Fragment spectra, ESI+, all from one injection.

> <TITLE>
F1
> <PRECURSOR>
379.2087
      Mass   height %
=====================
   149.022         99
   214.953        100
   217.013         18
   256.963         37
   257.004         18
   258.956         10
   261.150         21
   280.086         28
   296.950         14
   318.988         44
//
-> Unassigned. tR 181 s.

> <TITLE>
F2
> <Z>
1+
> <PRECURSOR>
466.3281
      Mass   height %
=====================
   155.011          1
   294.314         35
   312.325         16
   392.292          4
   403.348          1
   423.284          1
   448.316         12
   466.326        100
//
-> Likely formula C23H48NO6P ([M+H]+, ion C23H49NO6P+). Likely class: Glycerophospholipids. (p = 0.98). tR 180 s.
Peaks:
466.326 = C23H49NO6P+ (precursor)
448.316 = C23H47NO5P+ (H2O lost)
392.292 = C20H43NO4P+ (C3H6O2 lost)
312.325 = C20H42NO+ (C3H7O5P lost)
294.314 = C20H40N+ (C3H9O6P lost)

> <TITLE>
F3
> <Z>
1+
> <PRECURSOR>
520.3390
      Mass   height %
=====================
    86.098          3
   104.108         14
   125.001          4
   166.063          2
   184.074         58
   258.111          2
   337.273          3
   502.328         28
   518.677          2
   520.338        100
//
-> Level 3: LPC 18:2 | C26H50NO7P | [M+H]+. The chain is known only by its carbons and double bonds. tR 84 s.
Peaks:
520.338 = C26H51NO7P+ (precursor)
502.328 = C26H49NO6P+ (H2O lost)
337.273 = C21H37O3+ (C5H14NO4P lost)
184.074 = C5H15NO4P+
125.001 = C2H6O4P+
104.108 = C5H14NO+

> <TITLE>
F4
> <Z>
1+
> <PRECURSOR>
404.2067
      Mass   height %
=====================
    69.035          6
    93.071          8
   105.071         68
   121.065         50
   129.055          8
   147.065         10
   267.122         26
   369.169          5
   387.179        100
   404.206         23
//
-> Likely formula C22H26O6 ([M+NH4]+, ion C22H30NO6+). (p = 0.99). tR 32 s.
Ranked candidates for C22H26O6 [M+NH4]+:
Cc1ccc(C2OC3COC(c4ccc(C)cc4)OC3C(C(O)CO)O2)cc1 (0.47)
Cc1cccc(C2OC3COC(c4cccc(C)c4)OC3C(C(O)CO)O2)c1 (0.06)
Cc1ccccc1C1OC2COC(c3ccccc3C)OC2C(C(O)CO)O1 (0.05)
Cc1ccc(C2OCC(C3OC(c4ccc(C)cc4)OC3C(O)CO)O2)cc1 (0.04)
none of these (0.38)
Peaks:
404.206 = C22H30NO6+ (precursor)
387.179 = C22H27O6+ (NH3 lost)
369.169 = C22H25O5+ (H2O + NH3 lost)
267.122 = C14H19O5+ (C8H11NO lost)
147.065 = C6H11O4+
129.055 = C6H9O3+
121.065 = C8H9O+
105.071 = C8H9+

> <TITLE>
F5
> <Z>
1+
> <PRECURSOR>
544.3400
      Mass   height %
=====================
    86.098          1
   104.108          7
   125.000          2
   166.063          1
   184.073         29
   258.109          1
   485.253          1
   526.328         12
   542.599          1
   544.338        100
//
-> [M+H]+ of LPC 20:4, C28H50NO7P (rule-based lipid annotation). tR 82 s.
Peaks:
544.338 = C28H51NO7P+ (precursor)
526.328 = C28H49NO6P+ (H2O lost)
184.073 = C5H15NO4P+
125.000 = C2H6O4P+
104.108 = C5H14NO+
86.098 = C5H12N+

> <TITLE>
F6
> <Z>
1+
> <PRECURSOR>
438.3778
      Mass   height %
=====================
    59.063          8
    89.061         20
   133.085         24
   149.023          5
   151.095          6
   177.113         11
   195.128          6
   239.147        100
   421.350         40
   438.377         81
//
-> Likely formula C23H48O6 ([M+NH4]+, ion C23H52NO6+). Likely class: Organooxygen compounds. (p = 0.95). tR 179 s.
Ranked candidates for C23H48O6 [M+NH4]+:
2-[2-[2-[2-(2-tridecoxyethoxy)ethoxy]ethoxy]ethoxy]ethanol, CCCCCCCCCCCCCOCCOCCOCCOCCOCCO (0.20)
CCCCCCCCCCCC(C)OCCOCCOCCOCCOCCO (in silico) (0.08)
CC(C)CC(C)CCCC(C)CCOCCOCCOCCOCCOCCO (0.03)
none of these (0.69)
Peaks:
438.377 = C23H52NO6+ (precursor)
421.350 = C23H49O6+ (NH3 lost)
239.147 = C10H23O6+ (C13H29N lost)
151.095 = C6H15O4+

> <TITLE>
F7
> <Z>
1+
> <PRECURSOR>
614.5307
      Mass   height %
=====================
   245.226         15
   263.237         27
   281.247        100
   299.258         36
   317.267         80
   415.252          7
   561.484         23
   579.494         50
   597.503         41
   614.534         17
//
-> Likely formula C36H68O6 ([M+NH4]+, ion C36H72NO6+). (p = 0.90). tR 169 s.
Peaks:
614.534 = C36H72NO6+ (precursor)
579.494 = C36H67O5+ (H2O + NH3 lost)
317.267 = C18H37O4+
299.258 = C18H35O3+
281.247 = C18H33O2+
263.237 = C18H31O+
245.226 = C18H29+

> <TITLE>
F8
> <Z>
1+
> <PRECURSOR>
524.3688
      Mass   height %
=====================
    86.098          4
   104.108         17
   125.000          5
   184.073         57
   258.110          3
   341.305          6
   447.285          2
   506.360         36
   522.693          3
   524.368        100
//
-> Lipid: LPC 18:0 (C26H54NO7P, [M+H]+). tR 148 s.
Peaks:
524.368 = C26H55NO7P+ (precursor)
506.360 = C26H53NO6P+ (H2O lost)
447.285 = C23H44O6P+ (C3H11NO lost)
341.305 = C21H41O3+ (C5H14NO4P lost)
258.110 = C8H21NO6P+
184.073 = C5H15NO4P+
125.000 = C2H6O4P+
104.108 = C5H14NO+

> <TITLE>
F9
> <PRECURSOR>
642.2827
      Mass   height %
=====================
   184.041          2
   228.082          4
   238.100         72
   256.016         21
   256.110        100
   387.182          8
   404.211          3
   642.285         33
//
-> No annotation. tR 35 s.

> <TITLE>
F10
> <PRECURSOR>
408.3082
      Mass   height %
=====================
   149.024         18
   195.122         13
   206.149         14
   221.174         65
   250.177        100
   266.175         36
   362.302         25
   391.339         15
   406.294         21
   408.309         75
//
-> Not annotated. tR 189 s.

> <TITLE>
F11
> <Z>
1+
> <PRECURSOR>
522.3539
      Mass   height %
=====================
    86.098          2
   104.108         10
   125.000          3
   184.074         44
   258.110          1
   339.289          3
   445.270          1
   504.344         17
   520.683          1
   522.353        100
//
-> [M+H]+ of LPC 18:1, C26H52NO7P (rule-based lipid annotation). tR 110 s.
Peaks:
522.353 = C26H53NO7P+ (precursor)
504.344 = C26H51NO6P+ (H2O lost)
339.289 = C21H39O3+ (C5H14NO4P lost)
184.074 = C5H15NO4P+
125.000 = C2H6O4P+
104.108 = C5H14NO+
86.098 = C5H12N+

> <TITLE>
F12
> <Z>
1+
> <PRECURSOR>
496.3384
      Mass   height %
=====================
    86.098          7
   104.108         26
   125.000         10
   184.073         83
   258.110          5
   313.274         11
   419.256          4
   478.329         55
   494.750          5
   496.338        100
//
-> Level 3: LPC 16:0 | C24H50NO7P | [M+H]+. Branching and the place of the chain on the backbone are not determined. tR 100 s.
Peaks:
496.338 = C24H51NO7P+ (precursor)
478.329 = C24H49NO6P+ (H2O lost)
419.256 = C21H40O6P+ (C3H11NO lost)
313.274 = C19H37O3+ (C5H14NO4P lost)
258.110 = C8H21NO6P+
184.073 = C5H15NO4P+
125.000 = C2H6O4P+
104.108 = C5H14NO+

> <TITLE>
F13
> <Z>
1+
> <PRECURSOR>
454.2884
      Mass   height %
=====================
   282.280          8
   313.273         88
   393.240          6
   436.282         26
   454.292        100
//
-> Level 3: LPE 16:0 | C21H44NO7P | [M+H]+. tR 106 s.
Peaks:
454.292 = C21H45NO7P+ (precursor)
436.282 = C21H43NO6P+ (H2O lost)
393.240 = C19H38O6P+ (C2H7NO lost)
313.273 = C19H37O3+ (C2H8NO4P lost)
282.280 = C18H36NO+ (C3H9O6P lost)

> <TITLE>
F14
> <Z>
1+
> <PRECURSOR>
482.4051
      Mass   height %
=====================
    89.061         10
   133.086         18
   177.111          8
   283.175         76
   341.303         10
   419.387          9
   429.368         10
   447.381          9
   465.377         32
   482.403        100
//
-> Likely formula C25H52O7 ([M+NH4]+, ion C25H56NO7+). (p = 0.91). tR 182 s.
Ranked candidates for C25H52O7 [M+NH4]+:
CCCCCCCCCCCCCOCCOCCOCCOCCOCCOCCO (0.22)
CCCCCCCCCCCC(C)OCCOCCOCCOCCOCCOCCO (in silico) (0.10)
none of these (0.68)
Peaks:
482.403 = C25H56NO7+ (precursor)
465.377 = C25H53O7+ (NH3 lost)
283.175 = C12H27O7+ (C13H29N lost)

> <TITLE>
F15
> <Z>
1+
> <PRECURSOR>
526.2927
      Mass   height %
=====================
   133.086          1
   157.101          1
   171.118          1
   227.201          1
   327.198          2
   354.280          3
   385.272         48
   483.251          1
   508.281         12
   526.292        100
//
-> [M+H]+ of LPE 22:6, C27H44NO7P (rule-based lipid annotation). tR 78 s.
Peaks:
526.292 = C27H45NO7P+ (precursor)
508.281 = C27H43NO6P+ (H2O lost)
354.280 = C24H36NO+ (C3H9O6P lost)
327.198 = C21H27O3+ (C6H18NO4P lost)

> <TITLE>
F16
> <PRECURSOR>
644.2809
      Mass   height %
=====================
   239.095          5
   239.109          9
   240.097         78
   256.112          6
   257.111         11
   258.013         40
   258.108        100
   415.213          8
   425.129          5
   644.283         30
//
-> No annotation. tR 35 s.

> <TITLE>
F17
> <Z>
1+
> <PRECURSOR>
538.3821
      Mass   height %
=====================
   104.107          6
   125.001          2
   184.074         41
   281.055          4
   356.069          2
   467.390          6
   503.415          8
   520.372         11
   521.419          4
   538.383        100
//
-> Lipid: LPC 19:0 (C27H56NO7P, [M+H]+). tR 163 s.
Peaks:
538.383 = C27H57NO7P+ (precursor)
467.390 = C25H56O5P+ (C2HNO2 lost)
184.074 = C5H15NO4P+
125.001 = C2H6O4P+
104.107 = C5H14NO+

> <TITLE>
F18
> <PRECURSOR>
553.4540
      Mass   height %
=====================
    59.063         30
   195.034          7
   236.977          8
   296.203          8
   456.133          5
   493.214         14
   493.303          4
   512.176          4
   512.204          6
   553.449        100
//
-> No annotation. tR 144 s.

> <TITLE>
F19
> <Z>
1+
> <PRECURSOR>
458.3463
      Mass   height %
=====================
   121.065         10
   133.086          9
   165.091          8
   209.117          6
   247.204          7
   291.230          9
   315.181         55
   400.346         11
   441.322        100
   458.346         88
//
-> Likely formula C25H44O6 ([M+NH4]+, ion C25H48NO6+). (p = 0.99). tR 97 s.
Ranked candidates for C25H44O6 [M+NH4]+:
CCCCCCC(C)(C)c1ccc(OCCOCCOCCOCCOCCO)cc1 (0.50)
CCCCCCCCCc1ccc(OCCOCCOCCOCCOCCO)cc1 (0.06)
CCC(C)CCC(CC)c1ccc(OCCOCCOCCOCCOCCO)cc1 (0.04)
CCCCCC(C)(CC)c1ccc(OCCOCCOCCOCCOCCO)cc1 (0.04)
none of these (0.36)
Peaks:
458.346 = C25H48NO6+ (precursor)
441.322 = C25H45O6+ (NH3 lost)
315.181 = C16H27O6+ (C9H21N lost)
209.117 = C12H17O3+
165.091 = C10H13O2+
121.065 = C8H9O+

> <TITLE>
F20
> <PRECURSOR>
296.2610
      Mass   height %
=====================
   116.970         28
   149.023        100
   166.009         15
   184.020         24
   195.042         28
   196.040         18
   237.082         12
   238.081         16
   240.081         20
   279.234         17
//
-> Unknown. tR 92 s.

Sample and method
Source: Homo sapiens
Study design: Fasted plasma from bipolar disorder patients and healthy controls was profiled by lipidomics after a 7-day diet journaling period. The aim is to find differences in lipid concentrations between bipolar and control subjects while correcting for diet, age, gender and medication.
Method: positive mode QTOF
Material: fasted plasma
Clinical group: bipolar disorder (type I)
Dataset: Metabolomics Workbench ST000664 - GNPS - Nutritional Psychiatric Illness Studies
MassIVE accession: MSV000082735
